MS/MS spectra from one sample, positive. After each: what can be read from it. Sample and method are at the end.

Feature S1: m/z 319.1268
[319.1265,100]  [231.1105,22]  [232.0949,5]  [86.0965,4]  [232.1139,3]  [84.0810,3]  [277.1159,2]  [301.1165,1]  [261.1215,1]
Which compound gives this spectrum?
Likely formula C14H20N2O5 ([M+Na]+, ion C14H20N2NaO5+). Likely class: Carboxylic acids and derivatives. Estimated probability 0.92. Observed at 159 s.
Annotated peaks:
- 319.1265: precursor
- 301.1165: C14H18N2NaO4+
- 277.1159: C12H18N2NaO4+
- 261.1215: C12H18N2NaO3+
- 232.0949: C11H15NNaO3+
- 231.1105: C11H16N2NaO2+
- 86.0965: C5H12N+
- 84.0810: C5H10N+

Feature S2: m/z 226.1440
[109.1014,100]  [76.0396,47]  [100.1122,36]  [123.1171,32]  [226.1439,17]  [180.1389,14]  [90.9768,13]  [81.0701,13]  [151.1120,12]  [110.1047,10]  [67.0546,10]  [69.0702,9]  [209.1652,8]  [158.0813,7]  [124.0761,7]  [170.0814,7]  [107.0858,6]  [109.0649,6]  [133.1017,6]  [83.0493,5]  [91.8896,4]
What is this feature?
Likely formula C12H19NO3 ([M+H]+, ion C12H20NO3+). Likely class: Carboxylic acids and derivatives. Estimated probability 0.76. Observed at 159 s.
Annotated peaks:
- 226.1439: precursor
- 180.1389: C11H18NO+
- 170.0814: C8H12NO3+
- 158.0813: C7H12NO3+
- 151.1120: C10H15O+
- 133.1017: C10H13+
- 124.0761: C7H10NO+
- 123.1171: C9H15+
- 109.1014: C8H13+
- 109.0649: C7H9O+
- 107.0858: C8H11+
- 100.1122: C6H14N+
- 83.0493: C5H7O+
- 81.0701: C6H9+
- 76.0396: C2H6NO2+
- 69.0702: C5H9+
- 67.0546: C5H7+

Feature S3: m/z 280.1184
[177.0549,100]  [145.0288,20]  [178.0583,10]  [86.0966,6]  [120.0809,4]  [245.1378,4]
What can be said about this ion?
Composition C14H18NO5+; not identified further. Estimated probability 0.96. Observed at 163 s.
Annotated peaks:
- 177.0549: C10H9O3+
- 145.0288: C9H5O2+
- 120.0809: C8H10N+
- 86.0966: C5H12N+

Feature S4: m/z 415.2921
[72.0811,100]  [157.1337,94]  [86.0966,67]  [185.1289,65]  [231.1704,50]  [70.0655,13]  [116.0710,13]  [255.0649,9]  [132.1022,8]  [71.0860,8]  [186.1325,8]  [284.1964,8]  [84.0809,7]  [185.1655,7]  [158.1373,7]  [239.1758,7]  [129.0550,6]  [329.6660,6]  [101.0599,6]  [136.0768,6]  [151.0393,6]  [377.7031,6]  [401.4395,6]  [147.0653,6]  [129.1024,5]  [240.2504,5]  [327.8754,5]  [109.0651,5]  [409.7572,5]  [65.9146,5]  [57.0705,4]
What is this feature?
Likely formula C20H38N4O5 ([M+H]+, ion C20H39N4O5+). Likely class: Polypeptides. Estimated probability 0.96. Observed at 168 s.
Annotated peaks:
- 239.1758: C13H23N2O2+
- 231.1704: C11H23N2O3+
- 185.1655: C10H21N2O+
- 185.1289: C9H17N2O2+
- 157.1337: C8H17N2O+
- 151.0393: C8H7O3+
- 147.0653: C6H11O4+
- 136.0768: C8H10NO+
- 132.1022: C6H14NO2+
- 129.1024: C6H13N2O+
- 129.0550: C6H9O3+
- 116.0710: C5H10NO2+
- 109.0651: C7H9O+
- 101.0599: C5H9O2+
- 86.0966: C5H12N+
- 84.0809: C5H10N+
- 72.0811: C4H10N+
- 71.0860: C5H11+
- 70.0655: C4H8N+
- 57.0705: C4H9+
Structure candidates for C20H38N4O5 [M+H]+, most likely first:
- 0.07 CCC(C)C(NC(=O)C(NC(=O)C(NC(=O)C(C)N)C(C)CC)C(C)C)C(=O)O (in silico)
- 0.03 CCC(C)C(NC(=O)C(C)N)C(=O)NC(C(=O)NC(CC(C)C)C(=O)O)C(C)C (in silico)
- 0.90 something else

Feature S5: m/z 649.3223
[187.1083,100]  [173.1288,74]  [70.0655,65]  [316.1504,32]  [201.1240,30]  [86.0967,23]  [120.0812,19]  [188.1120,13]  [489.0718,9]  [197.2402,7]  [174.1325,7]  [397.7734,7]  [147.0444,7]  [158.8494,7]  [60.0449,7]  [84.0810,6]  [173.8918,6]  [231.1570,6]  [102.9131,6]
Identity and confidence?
Likely formula C30H44N6O10 ([M+H]+, ion C30H45N6O10+). Likely class: Polypeptides. Estimated probability 0.93. Observed at 171 s.
Annotated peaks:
- 316.1504: C13H22N3O6+
- 231.1570: C8H19N6O2+
- 201.1240: C9H17N2O3+
- 187.1083: C8H15N2O3+
- 173.1288: C8H17N2O2+
- 147.0444: C9H7O2+
- 120.0812: C8H10N+
- 86.0967: C5H12N+
- 84.0810: C5H10N+
- 70.0655: C4H8N+
- 60.0449: C2H6NO+
Structure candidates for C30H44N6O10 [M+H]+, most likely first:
- 0.17 CC(C)CC(NC(=O)C(N)CO)C(=O)NC(CC(=O)O)C(=O)NC(Cc1ccccc1)C(=O)N1CCCC1C(=O)NC(C)C(=O)O (in silico)
- 0.83 something else

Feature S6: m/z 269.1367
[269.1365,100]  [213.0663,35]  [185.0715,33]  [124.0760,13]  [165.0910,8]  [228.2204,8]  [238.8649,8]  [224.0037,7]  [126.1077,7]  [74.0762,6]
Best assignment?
Unknown. Observed at 176 s.

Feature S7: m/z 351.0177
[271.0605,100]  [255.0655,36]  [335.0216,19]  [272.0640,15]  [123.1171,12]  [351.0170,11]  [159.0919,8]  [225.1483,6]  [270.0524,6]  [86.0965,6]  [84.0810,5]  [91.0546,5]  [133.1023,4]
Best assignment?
Composition C15H11O8S+; not identified further. Estimated probability 0.93. Observed at 179 s.
Annotated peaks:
- 351.0170: precursor
- 271.0605: C15H11O5+
- 255.0655: C15H11O4+
- 91.0546: C7H7+

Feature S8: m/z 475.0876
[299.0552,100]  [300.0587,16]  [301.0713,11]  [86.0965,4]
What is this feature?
Composition C22H19O12+; not identified further. Estimated probability 0.99. Observed at 187 s.
Annotated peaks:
- 301.0713: C16H13O6+
- 299.0552: C16H11O6+

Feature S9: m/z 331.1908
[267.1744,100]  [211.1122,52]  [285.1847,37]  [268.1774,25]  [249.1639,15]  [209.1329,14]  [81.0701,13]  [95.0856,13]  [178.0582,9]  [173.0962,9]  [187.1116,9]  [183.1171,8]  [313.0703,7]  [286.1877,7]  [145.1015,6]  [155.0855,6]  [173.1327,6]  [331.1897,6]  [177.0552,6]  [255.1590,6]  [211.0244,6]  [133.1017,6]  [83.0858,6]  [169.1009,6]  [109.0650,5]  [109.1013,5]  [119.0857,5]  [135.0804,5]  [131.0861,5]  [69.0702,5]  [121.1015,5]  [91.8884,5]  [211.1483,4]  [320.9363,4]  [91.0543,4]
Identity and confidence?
Composition C20H27O4+; not identified further. Likely class: Prenol lipids. Estimated probability 1.00. Observed at 206 s.
Annotated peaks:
- 331.1897: precursor
- 285.1847: C19H25O2+
- 267.1744: C19H23O+
- 255.1590: C14H23O4+
- 249.1639: C19H21+
- 211.1483: C16H19+
- 211.1122: C15H15O+
- 209.1329: C16H17+
- 187.1116: C13H15O+
- 183.1171: C14H15+
- 177.0552: C10H9O3+
- 173.1327: C13H17+
- 173.0962: C12H13O+
- 169.1009: C13H13+
- 155.0855: C12H11+
- 145.1015: C11H13+
- 135.0804: C9H11O+
- 133.1017: C10H13+
- 131.0861: C10H11+
- 121.1015: C9H13+
- 119.0857: C9H11+
- 109.1013: C8H13+
- 109.0650: C7H9O+
- 95.0856: C7H11+
- 91.0543: C7H7+
- 83.0858: C6H11+
- 81.0701: C6H9+
- 69.0702: C5H9+

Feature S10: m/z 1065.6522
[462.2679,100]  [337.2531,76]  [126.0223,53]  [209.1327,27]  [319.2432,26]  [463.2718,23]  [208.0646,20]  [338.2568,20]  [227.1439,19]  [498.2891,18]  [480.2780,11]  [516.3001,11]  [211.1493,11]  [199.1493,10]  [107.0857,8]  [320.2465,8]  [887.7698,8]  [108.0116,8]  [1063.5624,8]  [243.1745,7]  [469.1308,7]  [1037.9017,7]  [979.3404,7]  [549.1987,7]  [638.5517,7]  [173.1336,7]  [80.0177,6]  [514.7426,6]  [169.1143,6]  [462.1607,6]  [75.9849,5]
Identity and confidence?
Not annotated. Observed at 216 s.

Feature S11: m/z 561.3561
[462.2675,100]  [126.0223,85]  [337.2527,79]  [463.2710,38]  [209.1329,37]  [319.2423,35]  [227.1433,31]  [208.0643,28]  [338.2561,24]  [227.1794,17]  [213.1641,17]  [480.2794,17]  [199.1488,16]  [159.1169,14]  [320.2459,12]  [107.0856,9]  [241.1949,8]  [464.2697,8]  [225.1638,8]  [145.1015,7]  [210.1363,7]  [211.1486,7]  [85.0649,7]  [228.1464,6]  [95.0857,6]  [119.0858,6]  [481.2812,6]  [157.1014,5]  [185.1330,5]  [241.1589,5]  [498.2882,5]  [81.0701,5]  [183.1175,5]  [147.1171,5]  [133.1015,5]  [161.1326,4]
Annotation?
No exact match. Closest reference: Taurocholic acid, CC(CCC(=O)NCCS(=O)(=O)O)C1CCC2C3C(O)CC4CC(O)CCC4(C)C3CC(O)C12C ([M+NH4]+ 533.3255), shifted by +28.0313 (+C2H4). 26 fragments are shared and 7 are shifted. That gives C28H49NO7S ([M+NH4]+). The formula is firmer than the structure. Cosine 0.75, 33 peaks. Observed at 218 s.
Annotated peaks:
- 498.2882: C26H44NO6S+
- 480.2794: C26H42NO5S+
- 462.2675: C26H40NO4S+
- 337.2527: C16H37N2O3S+
- 319.2423: C16H35N2O2S+
- 241.1949: C18H25+
- 227.1794: C17H23+
- 227.1433: C16H19O+
- 225.1638: C17H21+
- 213.1641: C16H21+
- 211.1486: C16H19+
- 208.0643: C7H14NO4S+
- 199.1488: C15H19+
- 185.1330: C14H17+
- 183.1175: C14H15+
- 161.1326: C12H17+
- 159.1169: C12H15+
- 157.1014: C12H13+
- 147.1171: C11H15+
- 145.1015: C11H13+
- 133.1015: C10H13+
- 126.0223: C2H8NO3S+
- 119.0858: C9H11+
- 107.0856: C8H11+
- 95.0857: C7H11+
- 81.0701: C6H9+

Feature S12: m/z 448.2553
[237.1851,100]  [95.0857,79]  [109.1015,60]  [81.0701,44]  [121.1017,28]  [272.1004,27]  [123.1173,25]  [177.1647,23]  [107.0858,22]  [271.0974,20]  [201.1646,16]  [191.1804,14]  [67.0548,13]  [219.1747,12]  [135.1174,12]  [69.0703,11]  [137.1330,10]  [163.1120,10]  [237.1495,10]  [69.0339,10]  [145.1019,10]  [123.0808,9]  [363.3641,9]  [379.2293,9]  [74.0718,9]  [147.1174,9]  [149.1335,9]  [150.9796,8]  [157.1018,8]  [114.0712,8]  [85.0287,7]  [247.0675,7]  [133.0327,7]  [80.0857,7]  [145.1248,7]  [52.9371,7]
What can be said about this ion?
Likely formula C21H34O9 ([M+NH4]+, ion C21H38NO9+). Estimated probability 0.93. Observed at 228 s.
Annotated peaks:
- 237.1851: C15H25O2+
- 237.1495: C14H21O3+
- 219.1747: C15H23O+
- 201.1646: C15H21+
- 191.1804: C14H23+
- 177.1647: C13H21+
- 163.1120: C11H15O+
- 157.1018: C12H13+
- 149.1335: C11H17+
- 147.1174: C11H15+
- 145.1019: C11H13+
- 137.1330: C10H17+
- 135.1174: C10H15+
- 123.1173: C9H15+
- 123.0808: C8H11O+
- 121.1017: C9H13+
- 109.1015: C8H13+
- 107.0858: C8H11+
- 95.0857: C7H11+
- 85.0287: C4H5O2+
- 81.0701: C6H9+
- 69.0703: C5H9+
- 69.0339: C4H5O+
- 67.0548: C5H7+

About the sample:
Organism: Mus musculus
Acquired on: Q Exactive
Treatment: mono-colonized with Paraprevotella xylaniphila
Material: feces
Dataset: Mono-Colonized GF Reporter Mice
